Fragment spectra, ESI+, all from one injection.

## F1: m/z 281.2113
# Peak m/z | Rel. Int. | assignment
79.0550 | 0.22 | C6H7+
81.0706 | 0.72 | C6H9+
83.0863 | 0.30 | C6H11+
91.0550 | 0.26 | C7H7+
93.0707 | 0.51 | C7H9+
95.0861 | 1.00 | C7H11+
97.0654 | 0.30 | C6H9O+
97.1017 | 0.32 | C7H13+
105.0703 | 0.32 | C8H9+
107.0861 | 0.49 | C8H11+
109.1017 | 0.64 | C8H13+
111.0810 | 0.20 | C7H11O+
119.0860 | 0.54 | C9H11+
121.1014 | 0.48 | C9H13+
123.1174 | 0.35 | C9H15+
133.1015 | 0.52 | C10H13+
135.1171 | 0.22 | C10H15+
139.0758 | 0.24 | C8H11O2+
145.1014 | 0.15 | C11H13+
147.0809 | 0.20 | C10H11O+
147.1175 | 0.30 | C11H15+
157.1011 | 0.19 | 
161.0961 | 0.34 | 
161.1332 | 0.23 | C12H17+
175.1123 | 0.15 | 
189.1642 | 0.36 | C14H21+
207.1751 | 0.18 | C14H23O+
221.1332 | 0.17 | 
221.1903 | 0.23 | C15H25O+
231.1757 | 0.18 | C16H23O+
239.1445 | 0.17 | 
245.2277 | 0.16 | 
249.1283 | 0.64 | 
249.1845 | 0.61 | 
250.1351 | 0.18 | 
264.2415 | 0.24 | 
Identity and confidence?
The ion is C17H29O3+. It comes off at 644 s.

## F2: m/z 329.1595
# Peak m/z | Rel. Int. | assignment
81.0705 | 0.07 | C6H9+
83.0861 | 0.04 | 
91.0551 | 0.03 | 
93.0705 | 0.05 | C7H9+
95.0497 | 0.03 | 
95.0861 | 0.09 | C7H11+
107.0859 | 0.05 | C8H11+
109.1017 | 0.06 | C8H13+
111.0081 | 0.06 | C5H3O3+
119.0862 | 0.06 | C9H11+
121.1019 | 0.06 | C9H13+
129.0186 | 1.00 | C5H5O4+
135.1173 | 0.04 | 
139.0027 | 0.34 | 
143.0855 | 0.04 | 
145.1011 | 0.06 | C11H13+
147.1167 | 0.04 | C11H15+
157.0135 | 0.36 | C6H5O5+
157.1006 | 0.05 | 
159.1176 | 0.05 | C12H15+
161.1340 | 0.03 | 
169.1016 | 0.03 | 
185.0815 | 0.20 | C9H13O4+
187.1120 | 0.18 | C13H15O+
189.0314 | 0.04 | 
223.1486 | 0.04 | 
251.1792 | 0.03 | 
268.2634 | 0.09 | 
269.1907 | 0.20 | 
283.2837 | 0.07 | 
297.1526 | 0.06 | 
297.1863 | 0.16 | 
297.2631 | 0.04 | 
311.2039 | 0.06 | 
Which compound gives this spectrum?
The ion is C16H25O7+. It comes off at 648 s.

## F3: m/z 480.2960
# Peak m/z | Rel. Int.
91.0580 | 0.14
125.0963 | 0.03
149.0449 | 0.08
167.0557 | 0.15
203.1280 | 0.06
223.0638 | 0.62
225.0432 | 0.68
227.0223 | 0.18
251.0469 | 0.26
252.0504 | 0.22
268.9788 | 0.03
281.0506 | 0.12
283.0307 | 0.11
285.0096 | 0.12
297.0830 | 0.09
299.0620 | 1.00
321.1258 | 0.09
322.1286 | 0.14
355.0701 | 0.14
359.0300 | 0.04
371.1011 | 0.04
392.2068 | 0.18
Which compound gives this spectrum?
Unassigned. It comes off at 651 s.

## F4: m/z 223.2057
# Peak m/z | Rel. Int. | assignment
79.0548 | 0.01 | C6H7+
81.0705 | 0.02 | C6H9+
83.0499 | 0.01 | C5H7O+
83.0861 | 0.03 | C6H11+
85.1019 | 0.01 | 
93.0704 | 0.02 | C7H9+
95.0861 | 0.02 | C7H11+
97.0654 | 0.04 | C6H9O+
97.1015 | 0.01 | C7H13+
107.0860 | 0.03 | C8H11+
109.1015 | 0.01 | C8H13+
111.0809 | 0.02 | C7H11O+
121.1015 | 0.01 | C9H13+
125.0963 | 0.16 | C8H13O+
135.1168 | 0.01 | C10H15+
139.1118 | 0.01 | C9H15O+
149.0232 | 0.01 | 
149.1328 | 0.01 | C11H17+
153.1275 | 0.08 | C10H17O+
167.1432 | 0.01 | C11H19O+
209.0114 | 0.01 | 
223.2058 | 1.00 | C15H27O+ precursor
Identity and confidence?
The ion is C15H27O+. It comes off at 651 s.

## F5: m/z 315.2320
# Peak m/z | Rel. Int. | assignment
81.0706 | 0.08 | C6H9+
85.0655 | 0.08 | C5H9O+
93.0701 | 0.04 | C7H9+
95.0860 | 0.12 | C7H11+
105.0701 | 0.05 | C8H9+
107.0859 | 0.37 | C8H11+
109.1013 | 0.04 | C8H13+
119.0856 | 0.04 | 
121.1015 | 0.09 | C9H13+
123.1167 | 0.04 | 
133.1014 | 0.06 | C10H13+
145.1012 | 0.06 | C11H13+
147.1165 | 0.03 | 
157.1022 | 0.04 | 
159.1170 | 0.06 | C12H15+
171.1171 | 0.05 | C13H15+
175.1117 | 0.04 | C12H15O+
183.1170 | 0.03 | 
185.1329 | 0.09 | C14H17+
189.1273 | 0.09 | C13H17O+
203.1431 | 0.16 | C14H19O+
209.1321 | 0.05 | 
223.1478 | 0.04 | 
225.1634 | 0.06 | 
227.1432 | 0.07 | C16H19O+
255.1743 | 0.03 | 
255.2114 | 0.04 | 
255.2527 | 0.05 | 
265.1951 | 0.65 | C20H25+
283.1781 | 0.03 | 
283.2058 | 1.00 | C20H27O+
297.1844 | 0.03 | 
315.2314 | 0.80 | C21H31O2+ precursor
Best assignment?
The ion is C21H31O2+. It comes off at 651 s.

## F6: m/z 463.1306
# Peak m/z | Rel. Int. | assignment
91.0580 | 0.17 | C4H11S+
149.0450 | 0.09 | 
167.0554 | 0.18 | 
223.0638 | 0.60 | 
225.0431 | 0.59 | 
227.0225 | 0.15 | 
266.9993 | 0.04 | 
268.9786 | 0.05 | 
281.0510 | 0.13 | C16H11NO2S+•
283.0306 | 0.13 | C15H9NO3S+•
285.0095 | 0.14 | 
297.0840 | 0.05 | 
299.0619 | 1.00 | C16H13NO3S+•
355.0704 | 0.16 | C19H10F3N2O2+
359.0286 | 0.04 | 
373.0824 | 0.03 | C19H15F2N2O2S+
What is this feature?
[M+H-2H2O]+ of C23H25F3N2O5S; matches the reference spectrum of CC1CN(c2ccc(OC(F)(F)F)cc2)CC(C)N1S(=O)(=O)c1cccc2c1CC(C(=O)O)C2. A positional isomer or stereoisomer could give the same spectrum. It comes off at 653 s.

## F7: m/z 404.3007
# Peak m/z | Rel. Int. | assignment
81.0705 | 0.05 | C6H9+
83.0498 | 0.19 | C5H7O+
83.0861 | 0.04 | C6H11+
93.0705 | 0.04 | 
95.0862 | 0.06 | C7H11+
97.0652 | 0.12 | C6H9O+
97.1018 | 0.04 | C7H13+
101.0603 | 0.22 | C5H9O2+
107.0862 | 0.03 | 
111.0445 | 1.00 | C6H7O2+
115.0757 | 0.51 | C6H11O2+
121.1015 | 0.06 | C9H13+
129.0185 | 0.03 | 
129.0549 | 0.60 | C6H9O3+
135.1169 | 0.04 | C10H15+
143.0704 | 0.69 | C7H11O3+
147.0652 | 0.13 | C6H11O4+
161.0810 | 0.79 | C7H13O4+
177.1640 | 0.12 | C13H21+
195.1747 | 0.15 | C13H23O+
217.1953 | 0.04 | 
227.2005 | 0.14 | C14H27O2+
235.2053 | 0.03 | 
263.2009 | 0.06 | 
295.2286 | 0.03 | 
323.2215 | 0.06 | 
341.2339 | 0.03 | 
355.2473 | 0.06 | 
373.2585 | 0.07 | 
What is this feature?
Likely formula C21H38O6 ([M+NH4]+, ion C21H42NO6+). It comes off at 656 s.

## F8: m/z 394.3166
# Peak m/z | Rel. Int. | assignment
85.1018 | 0.14 | C6H13+
87.0448 | 0.05 | C4H7O2+
89.0603 | 0.49 | C4H9O2+
103.0759 | 0.03 | 
117.0550 | 1.00 | C5H9O3+
133.0862 | 0.18 | C6H13O3+
149.0234 | 0.04 | 
151.0968 | 0.03 | 
163.0966 | 0.05 | C7H15O4+
177.1123 | 0.05 | C8H17O4+
195.1230 | 0.29 | C8H19O5+
223.1181 | 0.12 | C9H19O6+
377.3275 | 0.11 | 
Annotation?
Likely formula C20H40O6 ([M+NH4]+, ion C20H44NO6+). Likely class: Carboxylic acids and derivatives. It comes off at 658 s.
Candidates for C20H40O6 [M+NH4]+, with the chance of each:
CCCCCCCCCCCOCCOCCOCCOCC(=O)OC (in silico): 12%
none of these: 88%

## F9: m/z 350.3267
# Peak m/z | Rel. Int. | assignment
85.1018 | 0.08 | C6H13+
87.0447 | 0.07 | C4H7O2+
89.0603 | 0.16 | 
103.0395 | 0.03 | 
103.0758 | 0.06 | C5H11O2+
107.0707 | 0.05 | C4H11O3+
117.0550 | 1.00 | C5H9O3+
119.0706 | 0.03 | 
133.0861 | 0.03 | 
151.0966 | 0.13 | C6H15O4+
179.0915 | 0.15 | 
What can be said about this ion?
Likely formula C19H40O4 ([M+NH4]+, ion C19H44NO4+). Likely class: Organooxygen compounds. It comes off at 659 s.
Candidates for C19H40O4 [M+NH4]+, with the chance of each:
2-[2-(2-tridecoxyethoxy)ethoxy]ethanol, CCCCCCCCCCCCCOCCOCCOCCO: 48%
none of these: 52%

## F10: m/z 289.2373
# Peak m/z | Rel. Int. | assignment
78.8712 | 0.05 | 
81.8934 | 0.05 | 
85.1017 | 0.06 | C6H13+
89.0602 | 0.06 | 
91.9506 | 0.06 | 
103.0395 | 0.48 | C4H7O3+
107.0706 | 0.06 | C4H11O3+
117.0550 | 1.00 | C5H9O3+
135.0658 | 0.24 | C5H11O4+
197.8175 | 0.05 | 
257.1513 | 0.06 | 
Best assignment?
Likely formula C16H32O4 ([M+H]+, ion C16H33O4+). It comes off at 662 s.

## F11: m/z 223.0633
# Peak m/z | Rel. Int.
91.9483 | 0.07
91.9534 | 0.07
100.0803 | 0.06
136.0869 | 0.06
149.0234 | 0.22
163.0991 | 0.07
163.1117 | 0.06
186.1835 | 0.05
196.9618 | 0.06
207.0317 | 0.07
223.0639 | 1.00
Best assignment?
Unknown. It comes off at 668 s.

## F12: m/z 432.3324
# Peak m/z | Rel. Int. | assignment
81.0707 | 0.05 | C6H9+
83.0498 | 0.20 | C5H7O+
83.0864 | 0.04 | 
95.0861 | 0.07 | C7H11+
97.0655 | 0.11 | C6H9O+
101.0602 | 0.24 | C5H9O2+
107.0860 | 0.03 | 
109.1013 | 0.04 | 
111.0445 | 0.95 | C6H7O2+
115.0757 | 0.55 | C6H11O2+
119.0858 | 0.10 | C9H11+
121.1014 | 0.06 | C9H13+
123.1171 | 0.04 | 
129.0549 | 0.66 | C6H9O3+
135.0802 | 0.04 | C9H11O+
135.1169 | 0.07 | C10H15+
143.0704 | 0.64 | C7H11O3+
147.0652 | 0.13 | C6H11O4+
149.1333 | 0.06 | C11H17+
161.0810 | 1.00 | C7H13O4+
205.1950 | 0.07 | C15H25+
223.2051 | 0.13 | 
255.2318 | 0.13 | 
273.2435 | 0.03 | 
291.2322 | 0.07 | 
414.3016 | 0.06 | 
Identity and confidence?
Likely formula C23H42O6 ([M+NH4]+, ion C23H46NO6+). Likely class: Fatty Acyls. It comes off at 670 s.

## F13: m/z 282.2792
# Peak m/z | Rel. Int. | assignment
79.0549 | 0.08 | C6H7+
81.0705 | 0.37 | C6H9+
83.0862 | 0.61 | C6H11+
85.1018 | 0.11 | C6H13+
86.0606 | 0.11 | C4H8NO+
93.0704 | 0.19 | C7H9+
95.0861 | 0.44 | C7H11+
97.0653 | 0.20 | C6H9O+
97.1017 | 0.64 | C7H13+
100.0762 | 0.23 | C5H10NO+
107.0859 | 0.21 | C8H11+
109.1016 | 0.27 | C8H13+
111.0808 | 0.20 | C7H11O+
111.1172 | 0.29 | C8H15+
114.0917 | 0.24 | C6H12NO+
121.1015 | 0.34 | C9H13+
123.1171 | 0.13 | C9H15+
125.0963 | 0.14 | C8H13O+
125.1327 | 0.07 | C9H17+
128.1072 | 0.16 | C7H14NO+
135.1170 | 0.39 | C10H15+
137.1326 | 0.06 | C10H17+
139.1119 | 0.10 | C9H15O+
142.1228 | 0.09 | C8H16NO+
149.1326 | 0.26 | C11H17+
151.1482 | 0.06 | C11H19+
153.1274 | 0.06 | C10H17O+
156.1384 | 0.05 | C9H18NO+
163.1482 | 0.15 | 
165.1639 | 0.05 | C12H21+
177.1639 | 0.09 | 
191.1794 | 0.08 | 
240.2685 | 0.05 | 
247.2421 | 0.46 | C18H31+
265.2526 | 0.36 | 
282.2791 | 1.00 | C18H36NO+ precursor
What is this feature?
The ion is C18H36NO+. Likely class: Fatty Acyls. May be an in-source fragment. It comes off at 671 s.

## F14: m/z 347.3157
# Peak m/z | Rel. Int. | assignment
85.0969 | 0.04 | 
85.1018 | 0.18 | C6H13+
89.0603 | 1.00 | 
91.9512 | 0.11 | 
107.0707 | 0.04 | C4H11O3+
133.0862 | 0.18 | 
151.0966 | 0.24 | C6H15O4+
199.1483 | 0.04 | 
308.7637 | 0.05 | 
Best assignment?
The ion is C20H43O4+. Likely class: Organooxygen compounds. It comes off at 679 s.

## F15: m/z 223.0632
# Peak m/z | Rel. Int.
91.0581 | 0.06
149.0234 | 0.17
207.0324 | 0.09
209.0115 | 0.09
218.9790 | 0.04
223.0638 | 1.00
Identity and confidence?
Unassigned. It comes off at 684 s.

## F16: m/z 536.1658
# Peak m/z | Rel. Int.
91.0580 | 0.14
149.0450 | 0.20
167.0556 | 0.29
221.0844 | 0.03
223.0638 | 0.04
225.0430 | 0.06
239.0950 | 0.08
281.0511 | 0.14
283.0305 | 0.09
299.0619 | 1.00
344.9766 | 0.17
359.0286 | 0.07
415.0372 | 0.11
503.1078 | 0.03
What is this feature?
No annotation. It comes off at 697 s.

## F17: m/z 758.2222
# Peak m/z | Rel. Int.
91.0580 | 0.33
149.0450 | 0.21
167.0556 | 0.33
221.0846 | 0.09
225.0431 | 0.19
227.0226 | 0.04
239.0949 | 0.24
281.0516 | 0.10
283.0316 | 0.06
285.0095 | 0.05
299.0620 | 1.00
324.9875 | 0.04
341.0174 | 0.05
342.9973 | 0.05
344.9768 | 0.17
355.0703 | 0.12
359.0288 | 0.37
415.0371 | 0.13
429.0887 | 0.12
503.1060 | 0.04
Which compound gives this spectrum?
Unassigned. It comes off at 702 s.

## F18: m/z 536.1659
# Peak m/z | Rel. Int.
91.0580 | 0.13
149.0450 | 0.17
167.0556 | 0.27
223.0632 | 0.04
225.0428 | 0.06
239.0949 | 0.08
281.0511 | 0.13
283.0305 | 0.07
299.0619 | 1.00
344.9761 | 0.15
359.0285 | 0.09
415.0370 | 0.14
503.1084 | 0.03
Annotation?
No annotation. It comes off at 702 s.

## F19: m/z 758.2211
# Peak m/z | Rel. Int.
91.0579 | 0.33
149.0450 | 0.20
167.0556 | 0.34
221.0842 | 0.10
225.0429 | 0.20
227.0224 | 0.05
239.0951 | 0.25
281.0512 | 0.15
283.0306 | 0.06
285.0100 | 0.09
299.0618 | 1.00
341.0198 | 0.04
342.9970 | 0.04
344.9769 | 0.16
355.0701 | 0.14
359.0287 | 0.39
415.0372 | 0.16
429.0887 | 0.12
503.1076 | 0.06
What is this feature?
No confident match or formula. It comes off at 705 s.

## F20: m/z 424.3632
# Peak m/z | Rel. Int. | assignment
85.1019 | 0.12 | C6H13+
89.0603 | 1.00 | 
97.1019 | 0.04 | 
133.0861 | 0.47 | 
151.0960 | 0.05 | 
177.1122 | 0.06 | 
181.9870 | 0.04 | 
239.1485 | 0.16 | 
407.3365 | 0.25 | 
What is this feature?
[M+NH4]+ of C22H46O6: Laureth-5, CCCCCCCCCCCCOCCOCCOCCOCCOCCO, or an isomer much like it. Likely class: Organooxygen compounds. It comes off at 709 s.
Candidates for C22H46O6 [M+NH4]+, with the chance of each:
Laureth-5, CCCCCCCCCCCCOCCOCCOCCOCCOCCO: 41%
none of these: 59%

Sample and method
Source given for the study: environmental samples
MS platform: Q Exactive
Study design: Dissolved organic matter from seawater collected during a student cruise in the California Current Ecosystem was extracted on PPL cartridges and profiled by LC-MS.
Preparation in this study: Seawater dissolved organic matter extracted by solid-phase extraction on PPL cartridges; analysed by LC-MS on a Q Exactive.
Sample: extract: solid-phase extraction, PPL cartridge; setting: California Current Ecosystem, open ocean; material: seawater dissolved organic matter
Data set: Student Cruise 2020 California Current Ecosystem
